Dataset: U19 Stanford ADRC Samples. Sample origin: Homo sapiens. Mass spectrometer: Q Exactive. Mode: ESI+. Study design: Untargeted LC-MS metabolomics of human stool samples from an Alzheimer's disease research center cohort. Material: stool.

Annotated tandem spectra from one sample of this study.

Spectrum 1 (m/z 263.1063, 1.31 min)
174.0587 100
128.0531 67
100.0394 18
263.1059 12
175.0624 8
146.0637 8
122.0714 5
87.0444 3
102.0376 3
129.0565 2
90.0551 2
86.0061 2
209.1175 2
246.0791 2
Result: C10H19N2O4S+; most likely C10H18N2O4S as [M+H]+. No structure assigned. Class: Carboxylic acids and derivatives.
Peak formulas, by exact mass: 263.1059 C10H19N2O4S+ (precursor) | 174.0587 C7H12NO2S+ loss of C3H7NO2 | 146.0637 C6H12NOS+ loss of C4H7NO3 | 128.0531 C6H10NS+ loss of C4H9NO4 | 100.0394 C4H6NO2+ loss of C6H13NO2S

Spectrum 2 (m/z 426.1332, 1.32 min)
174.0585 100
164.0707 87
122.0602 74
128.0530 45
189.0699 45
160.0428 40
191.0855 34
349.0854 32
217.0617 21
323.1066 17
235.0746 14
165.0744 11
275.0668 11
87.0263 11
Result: C18H24N3O7S+; most likely C18H23N3O7S as [M+H]+. No structure assigned. Class: Carboxylic acids and derivatives.
Peak formulas, by exact mass: 349.0854 C16H17N2O5S+ loss of C2H7NO2 | 323.1066 C15H19N2O4S+ loss of C3H5NO3 | 275.0668 C13H11N2O5+ loss of C5H13NO2S | 217.0617 C11H9N2O3+ | 174.0585 C7H12NO2S+ | 164.0707 C9H10NO2+ | 160.0428 C6H10NO2S+ | 128.0530 C6H10NS+ | 122.0602 C7H8NO+ | 87.0263 C4H7S+
Candidates for C18H23N3O7S [M+H]+, with the chance of each: CC(=O)NC(C(=O)NC(C(=O)O)C1NC(C(=O)O)C(C)(C)S1)c1ccc(O)cc1 (in silico) 0.09 | CC(=O)NC(C(=O)NC(C=NC(C(=O)O)C(C)(C)S)C(=O)O)c1ccc(O)cc1 (in silico) 0.04 | none of these 0.87

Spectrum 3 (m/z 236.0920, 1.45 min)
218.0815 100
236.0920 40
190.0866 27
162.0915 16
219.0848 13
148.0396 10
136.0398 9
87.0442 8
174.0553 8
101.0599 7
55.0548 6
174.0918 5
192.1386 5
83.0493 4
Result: The ion is C12H14NO4+.
Peak formulas, by exact mass: 236.0920 C12H14NO4+ (precursor) | 218.0815 C12H12NO3+ loss of H2O | 190.0866 C11H12NO2+ loss of CH2O2 | 174.0918 C11H12NO+ loss of CH2O3 | 174.0553 C10H8NO2+ loss of C2H6O2 | 162.0915 C10H12NO+ loss of C2H2O3 | 148.0396 C8H6NO2+ loss of C4H8O2 | 136.0398 C7H6NO2+ loss of C5H8O2 | 101.0599 C5H9O2+ loss of C7H5NO2 | 87.0442 C4H7O2+ loss of C8H7NO2 | 83.0493 C5H7O+ loss of C7H7NO3 | 55.0548 C4H7+ loss of C8H7NO4

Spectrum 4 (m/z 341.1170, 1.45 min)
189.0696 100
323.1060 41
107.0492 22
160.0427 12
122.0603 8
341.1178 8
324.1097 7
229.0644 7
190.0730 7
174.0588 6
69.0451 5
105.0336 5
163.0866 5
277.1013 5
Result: C15H21N2O5S+; most likely C15H20N2O5S as [M+H]+. No structure assigned.
Peak formulas, by exact mass: 341.1178 C15H21N2O5S+ (precursor) | 323.1060 C15H19N2O4S+ loss of H2O | 277.1013 C14H17N2O2S+ loss of CH2O2 + H2O | 229.0644 C9H13N2O3S+ loss of C6H8O2 | 189.0696 C7H13N2O2S+ loss of C8H8O3 | 174.0588 C7H12NO2S+ loss of C8H9NO3 | 163.0866 C9H11N2O+ loss of C6H10O4S | 160.0427 C6H10NO2S+ loss of C9H11NO3 | 122.0603 C7H8NO+ | 107.0492 C7H7O+ | 105.0336 C7H5O+ | 69.0451 C3H5N2+

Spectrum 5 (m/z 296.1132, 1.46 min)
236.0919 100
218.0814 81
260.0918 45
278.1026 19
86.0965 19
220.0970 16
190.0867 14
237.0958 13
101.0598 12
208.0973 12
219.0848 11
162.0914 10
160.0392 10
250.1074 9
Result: C14H18NO6+; most likely C14H17NO6 as [M+H]+. No structure assigned.
Peak formulas, by exact mass: 278.1026 C14H16NO5+ loss of H2O | 260.0918 C14H14NO4+ loss of 2 H2O | 250.1074 C13H16NO4+ loss of CH2O2 | 236.0919 C12H14NO4+ loss of C2H4O2 | 220.0970 C12H14NO3+ loss of C2H4O3 | 218.0814 C12H12NO3+ loss of C2H6O3 | 208.0973 C11H14NO3+ loss of C3H4O3 | 190.0867 C11H12NO2+ loss of C3H6O4 | 162.0914 C10H12NO+ loss of C4H6O5 | 160.0392 C9H6NO2+ loss of C5H12O4 | 101.0598 C5H9O2+ loss of C9H9NO4 | 86.0965 C5H12N+

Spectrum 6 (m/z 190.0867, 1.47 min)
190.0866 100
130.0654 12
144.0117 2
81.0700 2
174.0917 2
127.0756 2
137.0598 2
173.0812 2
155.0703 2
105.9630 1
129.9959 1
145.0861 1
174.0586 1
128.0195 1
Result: C11H12NO2+; most likely C11H11NO2 as [M+H]+. No structure assigned.
Peak formulas, by exact mass: 190.0866 C11H12NO2+ (precursor) | 137.0598 C8H9O2+ loss of C3H3N | 130.0654 C9H8N+ loss of C2H4O2 | 81.0700 C6H9+ loss of C5H3NO2

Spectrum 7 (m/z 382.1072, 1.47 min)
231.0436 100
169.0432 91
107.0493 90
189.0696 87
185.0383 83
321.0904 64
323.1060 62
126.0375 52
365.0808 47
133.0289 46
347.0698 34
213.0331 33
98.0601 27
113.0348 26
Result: C16H20N3O6S+; most likely C16H19N3O6S as [M+H]+. No structure assigned.
Peak formulas, by exact mass: 365.0808 C16H17N2O6S+ loss of NH3 | 347.0698 C16H15N2O5S+ loss of H2O + NH3 | 323.1060 C15H19N2O4S+ loss of CHNO2 | 321.0904 C15H17N2O4S+ loss of CH3NO2 | 231.0436 C8H11N2O4S+ loss of C8H9NO2 | 213.0331 C8H9N2O3S+ loss of C8H11NO3 | 169.0432 C7H9N2OS+ | 133.0289 C8H5O2+ | 126.0375 C6H8NS+ | 113.0348 C4H5N2O2+ | 107.0493 C7H7O+ | 98.0601 C5H8NO+
Candidates for C16H19N3O6S [M+H]+, with the chance of each: CC1CSC(C(NC(=O)C(N)c2ccc(O)cc2)C(=O)O)N=C1C(=O)O 0.17 | none of these 0.83

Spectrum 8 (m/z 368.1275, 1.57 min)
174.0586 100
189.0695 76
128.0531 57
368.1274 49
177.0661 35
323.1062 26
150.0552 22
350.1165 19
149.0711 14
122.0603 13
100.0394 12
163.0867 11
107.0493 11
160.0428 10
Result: C16H22N3O5S+; most likely C16H21N3O5S as [M+H]+. No structure assigned. Class: Carboxylic acids and derivatives.
Peak formulas, by exact mass: 368.1274 C16H22N3O5S+ (precursor) | 350.1165 C16H20N3O4S+ loss of H2O | 323.1062 C15H19N2O4S+ loss of CH3NO | 177.0661 C9H9N2O2+ loss of C7H13NO3S | 174.0586 C7H12NO2S+ loss of C9H10N2O3 | 163.0867 C9H11N2O+ | 160.0428 C6H10NO2S+ | 150.0552 C8H8NO2+ | 149.0711 C8H9N2O+ | 128.0531 C6H10NS+ | 122.0603 C7H8NO+ | 107.0493 C7H7O+ | 100.0394 C4H6NO2+
Candidates for C16H21N3O5S [M+H]+, with the chance of each: CC1(C)SC(C(C=O)NC(=O)C(N)c2ccc(O)cc2)NC1C(=O)O 0.23 | CC1(C)SC(CNC(=O)C(NC=O)c2ccc(O)cc2)NC1C(=O)O (in silico) 0.13 | none of these 0.64

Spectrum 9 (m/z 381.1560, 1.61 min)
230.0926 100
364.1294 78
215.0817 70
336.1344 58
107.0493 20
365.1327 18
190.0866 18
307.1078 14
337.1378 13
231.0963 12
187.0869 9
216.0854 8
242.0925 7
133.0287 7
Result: C20H21N4O4+; most likely C20H20N4O4 as [M+H]+. No structure assigned.
Peak formulas, by exact mass: 364.1294 C20H18N3O4+ loss of NH3 | 336.1344 C19H18N3O3+ loss of CH3NO | 307.1078 C18H15N2O3+ loss of C2H6N2O | 242.0925 C13H12N3O2+ loss of C7H9NO2 | 230.0926 C12H12N3O2+ loss of C8H9NO2 | 215.0817 C12H11N2O2+ loss of C8H10N2O2 | 190.0866 C11H12NO2+ loss of C9H9N3O2 | 187.0869 C11H11N2O+ loss of C9H10N2O3 | 133.0287 C8H5O2+ | 107.0493 C7H7O+

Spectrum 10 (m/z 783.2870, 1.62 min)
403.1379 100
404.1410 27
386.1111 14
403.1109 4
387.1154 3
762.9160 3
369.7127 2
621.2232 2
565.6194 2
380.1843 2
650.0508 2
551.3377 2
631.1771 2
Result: No annotation.

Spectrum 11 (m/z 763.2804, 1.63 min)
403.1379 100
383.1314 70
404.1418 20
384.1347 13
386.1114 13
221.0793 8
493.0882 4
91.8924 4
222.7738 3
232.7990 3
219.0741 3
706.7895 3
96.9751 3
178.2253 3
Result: No annotation.

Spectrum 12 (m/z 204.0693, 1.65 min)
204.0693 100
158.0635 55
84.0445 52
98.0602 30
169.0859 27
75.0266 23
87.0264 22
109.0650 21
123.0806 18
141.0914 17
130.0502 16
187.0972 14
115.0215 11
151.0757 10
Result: Tentative composition C8H14NO3S+.
Peak formulas, by exact mass: 204.0693 C8H14NO3S+ (precursor) | 158.0635 C7H12NOS+ loss of CH2O2 | 141.0914 C8H13O2+ loss of HNOS | 130.0502 C5H8NO3+ loss of C3H6S | 123.0806 C8H11O+ loss of H3NO2S | 115.0215 C5H7OS+ loss of C3H7NO2 | 109.0650 C7H9O+ loss of CH5NO2S | 98.0602 C5H8NO+ loss of C3H6O2S | 87.0264 C4H7S+ loss of C4H7NO3 | 84.0445 C4H6NO+ loss of C4H8O2S | 75.0266 C3H7S+ loss of C5H7NO3
